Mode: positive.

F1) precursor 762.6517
95.0850,11 [C7H11+]
109.1005,9 [C8H13+]
155.1418,7 [C10H19O+]
184.0719,77
263.2348,12 [C18H31O+]
465.3907,100 [C29H53O4+]
491.4061,79 [C31H55O4+]
519.4371,42 [C33H59O4+]
545.4526,40 [C35H61O4+]
573.4838,68 [C37H65O4+]
Call: triacylglycerol; TG 44:3; C47H84O6; [M+NH4]+. Sum composition; the individual chains are not resolved. Elutes at 66.0 min.

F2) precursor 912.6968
91.0537,46 [C7H7+]
93.0693,29 [C7H9+]
95.0849,45 [C7H11+]
105.0692,30 [C8H9+]
109.1005,32 [C8H13+]
117.0691,31 [C9H9+]
119.0848,30 [C9H11+]
131.0846,45 [C10H11+]
145.1000,27 [C11H13+]
567.4362,100 [C37H59O4+]
Call: Lipid: TG 56:12 (C59H90O6, [M+NH4]+). Elutes at 66.2 min.

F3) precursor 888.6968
91.0536,81 [C7H7+]
93.0692,60 [C7H9+]
95.0849,100 [C7H11+]
105.0691,68 [C8H9+]
117.0690,66 [C9H9+]
119.0847,65 [C9H11+]
131.0845,77 [C10H11+]
145.0999,61 [C11H13+]
201.1620,60 [C15H21+]
569.4518,98 [C37H61O4+]
Call: triacylglycerol; TG 54:10; C57H90O6; [M+NH4]+. Only the total of carbons and double bonds is known. Elutes at 66.2 min.

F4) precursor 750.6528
95.0849,49 [C7H11+]
109.1005,34 [C8H13+]
184.0716,23
453.3900,100 [C28H53O4+]
467.4059,24 [C29H55O4+]
491.4060,66 [C31H55O4+]
505.4207,46 [C32H57O4+]
519.4366,30 [C33H59O4+]
533.4524,60 [C34H61O4+]
561.4827,66 [C36H65O4+]
Call: Lipid: TG 43:2 (C46H84O6, [M+NH4]+). Only the total of carbons and double bonds is known. Elutes at 66.5 min.

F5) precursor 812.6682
91.0536,11 [C7H7+]
95.0849,30 [C7H11+]
109.1004,18 [C8H13+]
131.0846,12 [C10H11+]
155.1417,13 [C10H19O+]
184.0716,14
467.4055,100 [C29H55O4+]
539.4055,15 [C35H55O4+]
567.4366,11 [C37H59O4+]
623.4990,13 [C41H67O4+]
Call: Level 3: TG 48:6 | C51H86O6 | [M+NH4]+. Elutes at 66.6 min.

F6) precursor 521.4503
95.0849,22 [C7H11+]
97.1005,7 [C7H13+]
109.1004,17 [C8H13+]
121.1003,7 [C9H13+]
123.1160,7 [C9H15+]
135.1158,8 [C10H15+]
149.1312,4 [C11H17+]
183.1728,13 [C12H23O+]
265.2505,9 [C18H33O+]
521.4520,100 [C33H61O4+ precursor]
Call: Ion C33H61O4+, likely [M+H-H2O]+ of C33H62O5; structure open. Elutes at 66.8 min.

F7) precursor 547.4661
95.0849,100 [C7H11+]
97.1005,18 [C7H13+]
109.1004,64 [C8H13+]
121.1002,22 [C9H13+]
123.1159,38 [C9H15+]
135.1157,17 [C10H15+]
137.1313,21 [C10H17+]
211.2035,18 [C14H27O+]
263.2345,29 [C18H31O+]
547.4672,86 [C35H63O4+ precursor]
Call: Ion C35H63O4+, likely [M+H-H2O]+ of C35H64O5; structure open. Elutes at 67.1 min.

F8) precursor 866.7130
93.0692,31 [C7H9+]
95.0849,72 [C7H11+]
109.1004,52 [C8H13+]
119.0847,28 [C9H11+]
121.1002,38 [C9H13+]
133.1002,29 [C10H13+]
184.0717,53
519.4366,100 [C33H59O4+]
569.4518,76 [C37H61O4+]
649.5129,54 [C43H69O4+]
Call: [M+NH4]+ of TG 52:7, C55H92O6 (rule-based lipid annotation). Only the total of carbons and double bonds is known. Elutes at 67.2 min.

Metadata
Source: Mus musculus
Study design: Lipidomics of mouse lungs during normal postnatal development, comparing post-natal day 7, day 14 and adult animals. Lipid fractions from a modified Folch extraction were analysed by LC-MS/MS.
Strain: C57BL/6J
Material: lung
Method: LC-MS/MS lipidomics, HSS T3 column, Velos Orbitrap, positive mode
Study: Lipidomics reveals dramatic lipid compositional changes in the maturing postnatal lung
